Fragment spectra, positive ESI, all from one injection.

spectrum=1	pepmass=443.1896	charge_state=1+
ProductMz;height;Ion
399.1989;999;C18H32NaO8+
443.1881;748;C19H32NaO10+ precursor
400.2002;246;
357.1881;243;C16H30NaO7+
149.1317;127;C11H17+
195.1362;87;
315.1347;84;
358.1936;70;
271.0564;47;
381.1889;45;C18H30NaO7+
116.1068;44;
107.0850;41;C8H11+
109.0274;40;
177.1287;37;
Call: Likely formula C19H32O10 ([M+Na]+, ion C19H32NaO10+). (p = 0.91). Elutes at 283 s.

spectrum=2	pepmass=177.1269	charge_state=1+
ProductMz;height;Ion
91.0537;999;C7H7+
105.0687;630;C8H9+
79.0540;386;C6H7+
93.0696;346;C7H9+
117.0693;314;C9H9+
115.0529;277;C9H7+
129.0699;259;C10H9+
142.0762;181;
119.0845;177;C9H11+
141.0704;175;
116.0604;155;
92.0585;132;
77.0385;131;C6H5+
105.0003;131;
Call: Ion formula C12H17O+; adduct and structure open. (p = 1.00). Elutes at 378 s.

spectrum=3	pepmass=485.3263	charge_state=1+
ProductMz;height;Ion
303.1955;999;C19H27O3+
304.1999;297;
485.3265;196;C30H45O5+ precursor
467.3165;136;
219.1752;127;
203.1781;118;C15H23+
221.1895;112;C15H25O+
468.3172;75;
163.1102;67;C11H15O+
173.1319;63;C13H17+
147.1150;59;
159.1162;56;C12H15+
305.2014;53;
133.1005;51;C10H13+
Call: Ion formula C30H45O5+; adduct and structure open. (p = 0.93). Elutes at 281 s.

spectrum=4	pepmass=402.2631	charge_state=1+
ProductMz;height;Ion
385.2367;999;C24H33O4+
193.1218;450;C12H17O2+
175.1109;427;C12H15O+
147.1160;382;C11H15+
137.0590;315;
339.2324;230;C23H31O2+
386.2413;196;
367.2289;65;
194.1268;54;
349.2164;44;C24H29O2+
321.2218;42;
91.0538;41;C7H7+
176.1147;40;
149.1323;38;
Call: Ion formula C24H36NO4+; adduct and structure open. (p = 1.00). Elutes at 436 s.

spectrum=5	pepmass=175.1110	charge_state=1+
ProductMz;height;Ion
91.0539;999;C7H7+
105.0696;927;C8H9+
119.0851;500;C9H11+
117.0692;487;C9H9+
115.0540;373;C9H7+
142.0770;350;C11H10+•
147.1162;322;C11H15+
133.0643;308;C9H9O+
129.0692;288;C10H9+
128.0616;284;C10H8+•
141.0695;272;C11H9+
103.0537;259;C8H7+
79.0543;226;C6H7+
145.0640;184;C10H9O+
Call: Ion formula C12H15O+; adduct and structure open. (p = 0.99). Elutes at 351 s.

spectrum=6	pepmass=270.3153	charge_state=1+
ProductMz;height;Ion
270.3155;999;C18H40N+ precursor
186.2213;304;C12H28N+
187.2259;60;
184.2038;31;
102.1270;21;C6H16N+
114.1268;13;C7H16N+
107.0845;10;
Call: Ion formula C18H40N+; adduct and structure open. (p = 1.00). Elutes at 403 s.

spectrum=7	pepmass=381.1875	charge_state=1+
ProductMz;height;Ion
209.0772;999;C9H14NaO4+
381.1872;690;C18H30NaO7+ precursor
123.0410;683;C5H8NaO2+
195.0977;461;C9H16NaO3+
237.1102;419;
379.1731;410;
223.0924;385;C10H16NaO4+
193.0828;380;C9H14NaO3+
179.0685;324;
179.1023;295;
235.1284;265;
121.0631;251;
323.1474;236;
379.2096;233;
Call: Likely formula C18H30O7 ([M+Na]+, ion C18H30NaO7+). (p = 0.91). Elutes at 731 s.

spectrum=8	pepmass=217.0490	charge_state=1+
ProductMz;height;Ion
202.0255;999;C11H6O4+•
174.0308;347;C10H6O3+•
217.0492;141;C12H9O4+ precursor
203.0292;86;
146.0363;75;
118.0409;60;
131.0485;38;C9H7O+
Call: [M+H]+, C12H8O4, COc1c2ccoc2cc2oc(=O)ccc12, Bergapten [level 2] The isomer Isobergaptene (COc1cc2occc2c2oc(=O)ccc12) fits about as well. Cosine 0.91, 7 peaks. Elutes at 310 s.

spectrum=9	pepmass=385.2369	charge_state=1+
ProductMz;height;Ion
147.1163;999;C11H15+
175.1110;883;C12H15O+
193.1219;869;C12H17O2+
137.0593;841;
385.2376;455;C24H33O4+ precursor
105.0699;178;C8H9+
91.0540;148;C7H7+
93.0702;138;C7H9+
339.2311;136;C23H31O2+
176.1144;134;
119.0846;129;C9H11+
123.0427;118;C7H7O2+
367.2250;118;C24H31O3+
148.1210;79;
Call: Ion formula C24H33O4+; adduct and structure open. (p = 1.00). Elutes at 413 s.

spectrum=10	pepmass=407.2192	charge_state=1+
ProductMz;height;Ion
215.1039;999;C12H16NaO2+
147.1160;115;C11H15+
216.1071;113;
233.1148;100;C12H18NaO3+
267.0905;82;
175.1111;80;C12H15O+
285.1002;74;
249.0795;69;
231.0673;37;
105.0699;35;
119.0849;30;
Call: Ion formula C24H32NaO4+; adduct and structure open. (p = 0.93). Elutes at 353 s.

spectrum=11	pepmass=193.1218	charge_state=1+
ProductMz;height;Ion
91.0539;999;C7H7+
105.0695;316;C8H9+
137.0587;229;
93.0700;194;C7H9+
77.0385;189;C6H5+
79.0545;170;C6H7+
119.0850;155;C9H11+
147.1155;150;C11H15+
81.0695;102;C6H9+
105.0442;102;
119.0486;93;C8H7O+
107.0483;85;C7H7O+
135.0449;76;
117.0695;74;C9H9+
Call: Ion formula C12H17O2+; adduct and structure open. (p = 1.00). Elutes at 414 s.

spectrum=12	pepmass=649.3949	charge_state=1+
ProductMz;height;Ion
469.3313;999;C30H45O4+
451.3206;959;C30H43O3+
487.3419;603;C30H47O5+
470.3343;344;
452.3245;304;
488.3455;187;
433.3107;166;
439.3208;141;C29H43O3+
245.1536;131;C16H21O2+
303.1959;110;C19H27O3+
649.3950;78;C36H57O10+ precursor
271.0595;63;C15H11O5+
411.2893;58;C27H39O3+
453.3274;56;
Call: Likely formula C36H56O10 ([M+H]+, ion C36H57O10+). (p = 0.94). Elutes at 287 s.

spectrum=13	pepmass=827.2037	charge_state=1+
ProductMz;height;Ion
271.0595;999;C15H11O5+
177.0543;241;C10H9O3+
272.0635;159;
519.1131;114;C24H23O13+
291.0859;71;C15H15O6+
520.1171;38;
167.0336;33;
245.0804;32;
Call: Ion formula C39H39O20+; adduct and structure open. (p = 0.93). Elutes at 276 s.

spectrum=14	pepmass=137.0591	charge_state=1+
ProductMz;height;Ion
91.0539;999;C7H7+
77.0386;297;C6H5+
105.0446;112;
92.0575;99;
65.0388;80;C5H5+
79.0539;69;C6H7+
119.0484;68;C8H7O+
95.0482;67;C6H7O+
81.0700;58;C6H9+
78.0444;45;
93.0694;42;C7H9+
137.0594;30;
Call: Ion formula C8H9O2+; adduct and structure open. Possibly formed in the source. (p = 0.99). Elutes at 351 s.

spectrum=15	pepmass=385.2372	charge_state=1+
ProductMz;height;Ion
193.1219;999;C12H17O2+
137.0592;779;
147.1163;567;C11H15+
175.1113;346;C12H15O+
194.1253;111;
93.0696;103;C7H9+
91.0540;89;C7H7+
105.0697;70;C8H9+
148.1199;59;
138.0628;56;
176.1147;40;
119.0852;37;
123.0437;34;
Call: Ion formula C24H33O4+; adduct and structure open. (p = 1.00). Elutes at 353 s.

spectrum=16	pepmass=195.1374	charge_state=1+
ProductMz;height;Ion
91.0540;999;C7H7+
79.0541;943;C6H7+
93.0695;369;C7H9+
77.0385;308;C6H5+
81.0699;296;C6H9+
105.0695;274;C8H9+
97.0646;225;C6H9O+
137.0591;159;
107.0852;155;C8H11+
119.0850;152;C9H11+
149.1322;151;C11H17+
105.0438;140;
107.0488;108;C7H7O+
147.1161;105;C11H15+
Call: Ion formula C12H19O2+; adduct and structure open. (p = 1.00). Elutes at 377 s.

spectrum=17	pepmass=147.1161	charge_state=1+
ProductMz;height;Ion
91.0540;999;C7H7+
105.0693;858;C8H9+
117.0693;684;C9H9+
119.0849;599;C9H11+
103.0536;260;C8H7+
115.0534;228;
147.1165;189;C11H15+ precursor
79.0545;166;C6H7+
77.0384;135;C6H5+
104.0607;112;
106.0739;107;
92.0575;102;
118.0745;83;
116.0601;76;
Call: Ion formula C11H15+; adduct and structure open. (p = 1.00). Elutes at 351 s.

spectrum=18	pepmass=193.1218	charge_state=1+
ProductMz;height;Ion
91.0539;999;C7H7+
105.0695;323;C8H9+
137.0592;271;
93.0694;209;C7H9+
77.0383;201;C6H5+
147.1163;164;C11H15+
119.0849;141;C9H11+
119.0488;122;C8H7O+
79.0540;120;C6H7+
81.0697;106;C6H9+
105.0439;100;
109.0642;88;C7H9O+
117.0693;72;C9H9+
92.0574;71;
Call: Ion formula C12H17O2+; adduct and structure open. (p = 1.00). Elutes at 350 s.

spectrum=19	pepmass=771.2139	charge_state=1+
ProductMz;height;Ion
301.0706;999;C16H13O6+
302.0740;193;
177.0540;108;C10H9O3+
463.1226;32;
303.0755;30;
Call: Ion formula C37H39O18+; adduct and structure open. Class: Flavonoids. (p = 0.99). Elutes at 267 s.

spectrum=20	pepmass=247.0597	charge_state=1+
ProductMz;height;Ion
217.0128;999;
232.0361;143;C12H8O5+•
189.0181;107;
218.0161;103;
247.0596;60;C13H11O5+ precursor
161.0230;58;C9H5O3+
235.0234;31;
Call: Neutral formula C13H10O5 ([M+H]+); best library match Isopimpinellin, SMILES COc1c2ccoc2c(OC)c2oc(=O)ccc12. Elutes at 312 s.

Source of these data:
Study organism: Homo sapiens
MS platform: maXis
This injection: method: C18 RP-UHPLC, positive polarity, Bruker maXis Impact; extract: ethanol; material: celery
Title: CIAO C18-LC-MS/MS Positive Polarity
